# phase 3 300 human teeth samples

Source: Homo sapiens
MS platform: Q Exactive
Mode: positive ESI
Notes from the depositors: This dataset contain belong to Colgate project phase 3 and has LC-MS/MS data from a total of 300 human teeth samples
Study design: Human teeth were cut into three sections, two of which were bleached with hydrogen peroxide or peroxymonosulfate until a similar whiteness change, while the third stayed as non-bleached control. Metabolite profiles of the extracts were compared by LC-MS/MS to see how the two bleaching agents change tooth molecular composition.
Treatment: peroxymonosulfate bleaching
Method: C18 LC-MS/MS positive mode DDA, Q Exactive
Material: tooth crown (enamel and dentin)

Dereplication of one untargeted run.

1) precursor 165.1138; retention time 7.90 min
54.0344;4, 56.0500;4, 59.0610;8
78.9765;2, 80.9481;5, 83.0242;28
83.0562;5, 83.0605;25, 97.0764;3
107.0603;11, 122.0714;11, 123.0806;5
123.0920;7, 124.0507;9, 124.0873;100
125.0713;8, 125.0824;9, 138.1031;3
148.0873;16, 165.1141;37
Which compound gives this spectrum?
Composition C8H13N4+; not identified further.
Peak formulas, by exact mass: 59.0610 = C2H7N2+; 83.0605 = C4H7N2+ (loss of C4H6N2); 107.0603 = C6H7N2+ (loss of C2H6N2); 122.0714 = C6H8N3+ (loss of C2H5N); 123.0920 = C7H11N2+ (loss of CH2N2); 124.0873 = C6H10N3+ (loss of C2H3N); 125.0824 = C5H9N4+ (loss of C3H4); 148.0873 = C8H10N3+ (loss of NH3); 165.1141 = C8H13N4+ (precursor)

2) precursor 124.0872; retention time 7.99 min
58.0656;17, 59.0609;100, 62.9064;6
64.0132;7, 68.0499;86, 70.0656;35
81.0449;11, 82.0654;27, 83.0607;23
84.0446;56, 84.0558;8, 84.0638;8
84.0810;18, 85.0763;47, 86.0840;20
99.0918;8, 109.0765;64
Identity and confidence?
Composition C6H10N3+; not identified further.
Peak formulas, by exact mass: 58.0656 = C3H8N+ (loss of C3H2N2); 59.0609 = C2H7N2+ (loss of C4H3N); 68.0499 = C4H6N+ (loss of C2H4N2); 70.0656 = C4H8N+ (loss of C2H2N2); 81.0449 = C4H5N2+ (loss of C2H5N); 82.0654 = C5H8N+ (loss of CH2N2); 83.0607 = C4H7N2+ (loss of C2H3N); 84.0558 = C3H6N3+ (loss of C3H4); 84.0810 = C5H10N+ (loss of CN2); 85.0763 = C4H9N2+ (loss of C2HN)

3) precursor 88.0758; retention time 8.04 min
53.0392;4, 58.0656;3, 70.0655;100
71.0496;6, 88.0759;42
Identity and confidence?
Ion C4H10NO+, likely [M+H]+ of C4H9NO; structure open.
Peak formulas, by exact mass: 53.0392 = C4H5+ (loss of H2O + NH3); 70.0655 = C4H8N+ (loss of H2O); 71.0496 = C4H7O+ (loss of NH3); 88.0759 = C4H10NO+ (precursor)
Possible structures for C4H9NO [M+H]+ (probability): 3-iminobutan-2-ol, CC(=N)C(C)O (0.07); 4-iminobutan-2-ol, CC(O)CC=N (0.07); 4-iminobutan-1-ol, N=CCCCO (0.05); none of these (0.81)

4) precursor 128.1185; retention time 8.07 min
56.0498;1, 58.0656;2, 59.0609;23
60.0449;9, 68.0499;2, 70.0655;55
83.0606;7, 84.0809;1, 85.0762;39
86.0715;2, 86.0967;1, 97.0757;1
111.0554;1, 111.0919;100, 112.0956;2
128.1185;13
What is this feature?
Composition C6H14N3+; not identified further.
Peak formulas, by exact mass: 59.0609 = C2H7N2+ (loss of C4H7N); 70.0655 = C4H8N+ (loss of C2H6N2); 83.0606 = C4H7N2+ (loss of C2H7N); 85.0762 = C4H9N2+ (loss of C2H5N); 111.0919 = C6H11N2+ (loss of NH3); 128.1185 = C6H14N3+ (precursor)
Possible structures for C6H13N3 [M+H]+ (probability): 2-(2-methyl-4,5-dihydroimidazol-1-yl)ethanamine, CC1=NCCN1CCN (0.10); none of these (0.90)

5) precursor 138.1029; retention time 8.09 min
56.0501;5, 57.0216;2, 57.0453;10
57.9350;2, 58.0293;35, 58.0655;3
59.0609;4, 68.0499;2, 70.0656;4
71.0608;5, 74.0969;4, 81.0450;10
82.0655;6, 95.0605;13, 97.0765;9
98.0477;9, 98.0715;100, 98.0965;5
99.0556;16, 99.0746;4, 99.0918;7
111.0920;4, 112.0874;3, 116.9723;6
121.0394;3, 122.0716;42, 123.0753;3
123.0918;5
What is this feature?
Composition C7H12N3+; not identified further.
Peak formulas, by exact mass: 56.0501 = C3H6N+ (loss of C4H6N2); 57.0453 = C2H5N2+ (loss of C5H7N); 70.0656 = C4H8N+ (loss of C3H4N2); 71.0608 = C3H7N2+ (loss of C4H5N); 81.0450 = C4H5N2+ (loss of C3H7N); 82.0655 = C5H8N+ (loss of C2H4N2); 95.0605 = C5H7N2+ (loss of C2H5N); 97.0765 = C5H9N2+ (loss of C2H3N); 98.0715 = C4H8N3+ (loss of C3H4); 98.0965 = C6H12N+ (loss of CN2); 99.0918 = C5H11N2+ (loss of C2HN); 122.0716 = C6H8N3+ (loss of CH4)

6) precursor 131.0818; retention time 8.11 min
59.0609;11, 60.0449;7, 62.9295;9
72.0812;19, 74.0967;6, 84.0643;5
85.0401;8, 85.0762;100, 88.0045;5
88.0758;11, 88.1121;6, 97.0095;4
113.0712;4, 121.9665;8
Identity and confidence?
Ion C5H11N2O2+, likely [M+H]+ of C5H10N2O2; structure open. Likely class: Carboxylic acids and derivatives.
Peak formulas, by exact mass: 59.0609 = C2H7N2+ (loss of C3H4O2); 60.0449 = C2H6NO+ (loss of C3H5NO); 72.0812 = C4H10N+ (loss of CHNO2); 85.0401 = C3H5N2O+ (loss of C2H6O); 85.0762 = C4H9N2+ (loss of CH2O2); 88.0758 = C4H10NO+ (loss of HNCO); 113.0712 = C5H9N2O+ (loss of H2O)
Possible structures for C5H10N2O2 [M+H]+ (probability): O=C(O)C1CCCNN1 (0.20); 1-amino-l-proline, NN1CCCC1C(=O)O (0.06); piperazine-2-carboxylic acid, O=C(O)C1CNCCN1 (0.05); none of these (0.69)

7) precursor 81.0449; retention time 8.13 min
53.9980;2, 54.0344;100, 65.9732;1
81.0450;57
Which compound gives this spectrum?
Composition C4H5N2+; not identified further. May be an in-source fragment.
Peak formulas, by exact mass: 54.0344 = C3H4N+ (loss of HCN); 81.0450 = C4H5N2+ (precursor)

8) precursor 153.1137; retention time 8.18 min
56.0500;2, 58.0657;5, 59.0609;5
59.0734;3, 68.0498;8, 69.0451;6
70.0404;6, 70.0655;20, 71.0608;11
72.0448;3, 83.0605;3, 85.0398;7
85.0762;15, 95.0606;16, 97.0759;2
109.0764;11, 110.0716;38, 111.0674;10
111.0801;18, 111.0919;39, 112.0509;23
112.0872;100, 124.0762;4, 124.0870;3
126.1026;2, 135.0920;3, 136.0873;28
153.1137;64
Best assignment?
Composition C7H13N4+; not identified further.
Peak formulas, by exact mass: 58.0657 = C3H8N+ (loss of C4H5N3); 59.0609 = C2H7N2+ (loss of C5H6N2); 68.0498 = C4H6N+ (loss of C3H7N3); 69.0451 = C3H5N2+ (loss of C4H8N2); 70.0655 = C4H8N+ (loss of C3H5N3); 71.0608 = C3H7N2+ (loss of C4H6N2); 85.0762 = C4H9N2+ (loss of C3H4N2); 95.0606 = C5H7N2+ (loss of C2H6N2); 109.0764 = C6H9N2+ (loss of CH4N2); 110.0716 = C5H8N3+ (loss of C2H5N); 111.0674 = C4H7N4+ (loss of C3H6); 111.0919 = C6H11N2+ (loss of CH2N2); 112.0872 = C5H10N3+ (loss of C2H3N); 136.0873 = C7H10N3+ (loss of NH3); 153.1137 = C7H13N4+ (precursor)

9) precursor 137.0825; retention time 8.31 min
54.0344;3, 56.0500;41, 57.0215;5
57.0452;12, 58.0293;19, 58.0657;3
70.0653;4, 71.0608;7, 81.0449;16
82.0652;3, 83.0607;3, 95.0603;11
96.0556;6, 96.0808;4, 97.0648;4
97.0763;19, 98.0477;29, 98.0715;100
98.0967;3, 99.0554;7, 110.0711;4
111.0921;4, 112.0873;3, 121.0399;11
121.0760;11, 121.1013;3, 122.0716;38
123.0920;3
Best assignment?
Composition C6H9N4+; not identified further.
Peak formulas, by exact mass: 56.0500 = C3H6N+ (loss of C3H3N3); 57.0452 = C2H5N2+ (loss of C4H4N2); 71.0608 = C3H7N2+ (loss of C3H2N2); 81.0449 = C4H5N2+ (loss of C2H4N2); 95.0603 = C5H7N2+ (loss of CH2N2); 96.0556 = C4H6N3+ (loss of C2H3N); 97.0763 = C5H9N2+ (loss of CN2); 98.0715 = C4H8N3+ (loss of C2HN)

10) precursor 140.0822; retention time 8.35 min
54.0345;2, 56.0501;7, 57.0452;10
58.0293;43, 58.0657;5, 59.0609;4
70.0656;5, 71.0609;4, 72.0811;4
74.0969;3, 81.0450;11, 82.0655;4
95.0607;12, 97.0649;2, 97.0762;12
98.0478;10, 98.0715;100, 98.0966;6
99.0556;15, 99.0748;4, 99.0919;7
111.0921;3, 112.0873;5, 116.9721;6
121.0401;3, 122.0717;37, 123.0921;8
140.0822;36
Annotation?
Ion C6H10N3O+, likely [M+H]+ of C6H9N3O; structure open.
Peak formulas, by exact mass: 56.0501 = C3H6N+ (loss of C3H4N2O); 57.0452 = C2H5N2+ (loss of C4H5NO); 58.0293 = C2H4NO+ (loss of C4H6N2); 58.0657 = C3H8N+ (loss of C3H2N2O); 59.0609 = C2H7N2+ (loss of C4H3NO); 70.0656 = C4H8N+ (loss of C2H2N2O); 81.0450 = C4H5N2+ (loss of C2H5NO); 82.0655 = C5H8N+ (loss of CH2N2O); 95.0607 = C5H7N2+ (loss of CH3NO); 97.0762 = C5H9N2+ (loss of HNCO); 98.0715 = C4H8N3+ (loss of C2H2O); 99.0556 = C4H7N2O+ (loss of C2H3N); 112.0873 = C5H10N3+ (loss of CO); 122.0717 = C6H8N3+ (loss of H2O); 140.0822 = C6H10N3O+ (precursor)

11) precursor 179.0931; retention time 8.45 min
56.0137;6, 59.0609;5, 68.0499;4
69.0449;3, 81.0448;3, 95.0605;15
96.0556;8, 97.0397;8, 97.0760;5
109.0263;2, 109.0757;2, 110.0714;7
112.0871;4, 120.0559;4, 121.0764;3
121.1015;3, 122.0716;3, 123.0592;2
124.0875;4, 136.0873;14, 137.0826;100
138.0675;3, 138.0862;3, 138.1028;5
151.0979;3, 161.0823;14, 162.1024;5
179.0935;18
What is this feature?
Composition C8H11N4O+; not identified further.
Peak formulas, by exact mass: 56.0137 = C2H2NO+; 59.0609 = C2H7N2+; 95.0605 = C5H7N2+ (loss of C3H4N2O); 96.0556 = C4H6N3+ (loss of C4H5NO); 97.0397 = C4H5N2O+ (loss of C4H6N2); 97.0760 = C5H9N2+ (loss of C3H2N2O); 110.0714 = C5H8N3+ (loss of C3H3NO); 112.0871 = C5H10N3+ (loss of C3HNO); 120.0559 = C6H6N3+ (loss of C2H5NO); 136.0873 = C7H10N3+ (loss of HNCO); 137.0826 = C6H9N4+ (loss of C2H2O); 161.0823 = C8H9N4+ (loss of H2O); 179.0935 = C8H11N4O+ (precursor)

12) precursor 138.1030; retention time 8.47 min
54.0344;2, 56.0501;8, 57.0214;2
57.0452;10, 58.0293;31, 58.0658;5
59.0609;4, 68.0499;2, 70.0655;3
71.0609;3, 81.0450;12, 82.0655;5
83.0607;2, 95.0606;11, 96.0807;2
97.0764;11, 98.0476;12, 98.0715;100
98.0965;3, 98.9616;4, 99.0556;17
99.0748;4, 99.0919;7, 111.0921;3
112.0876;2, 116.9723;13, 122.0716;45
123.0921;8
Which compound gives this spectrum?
Composition C7H12N3+; not identified further.
Peak formulas, by exact mass: 56.0501 = C3H6N+ (loss of C4H6N2); 57.0452 = C2H5N2+ (loss of C5H7N); 58.0658 = C3H8N+ (loss of C4H4N2); 81.0450 = C4H5N2+ (loss of C3H7N); 82.0655 = C5H8N+ (loss of C2H4N2); 95.0606 = C5H7N2+ (loss of C2H5N); 97.0764 = C5H9N2+ (loss of C2H3N); 98.0715 = C4H8N3+ (loss of C3H4); 99.0919 = C5H11N2+ (loss of C2HN); 122.0716 = C6H8N3+ (loss of CH4)
